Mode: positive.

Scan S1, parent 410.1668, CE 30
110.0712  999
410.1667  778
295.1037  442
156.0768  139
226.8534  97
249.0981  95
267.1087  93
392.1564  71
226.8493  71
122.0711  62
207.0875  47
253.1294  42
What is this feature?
Likely formula C17H23N5O7 ([M+H]+, ion C17H24N5O7+). Class: Polypeptides. (p = 0.99).
Structure candidates for C17H23N5O7 [M+H]+, most likely first: CC(=O)NC(CC(=O)O)C(=O)NC(Cc1cnc[nH]1)C(=O)N1CCCC1C(=O)O (in silico) (22%); other (78%)
Peak assignments: 110.0712: C5H8N3+; 122.0711: C6H8N3+; 156.0768: C6H10N3O2+; 207.0875: C9H11N4O2+; 249.0981: C11H13N4O3+; 253.1294: C11H17N4O3+; 267.1087: C11H15N4O4+; 295.1037: C12H15N4O5+; 392.1564: C17H22N5O6+ (loss of H2O); 410.1667: C17H24N5O7+ precursor

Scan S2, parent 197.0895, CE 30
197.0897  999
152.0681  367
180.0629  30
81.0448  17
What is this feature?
Likely formula C7H14N2O3 ([M+Na]+, ion C7H14N2NaO3+). Class: Carboxylic acids and derivatives. (p = 0.94).
Structure candidates for C7H14N2O3 [M+Na]+, most likely first: N-epsilon-Formyl-L-lysine, NC(CCCCNC=O)C(=O)O (23%); other (77%)
Peak assignments: 81.0448: C4H5N2+; 152.0681: C6H11NNaO2+ (loss of CH3NO); 180.0629: C7H11NNaO3+ (loss of NH3); 197.0897: C7H14N2NaO3+ precursor

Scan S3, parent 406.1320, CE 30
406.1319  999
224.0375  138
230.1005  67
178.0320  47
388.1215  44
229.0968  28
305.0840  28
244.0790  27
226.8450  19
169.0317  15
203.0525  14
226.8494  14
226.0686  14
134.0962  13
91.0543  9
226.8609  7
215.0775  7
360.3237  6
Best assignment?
Likely formula C14H25NO11 ([M+Na]+, ion C14H25NNaO11+). (p = 0.76).
Peak assignments: 91.0543: C7H7+; 134.0962: C9H12N+; 178.0320: C3H9NNaO6+; 203.0525: C6H12NaO6+; 224.0375: C4H11NNaO8+; 226.0686: C8H13NNaO5+; 230.1005: C8H17NNaO5+; 244.0790: C8H15NNaO6+; 305.0840: C10H18NaO9+; 388.1215: C14H23NNaO10+ (loss of H2O); 406.1319: C14H25NNaO11+ precursor
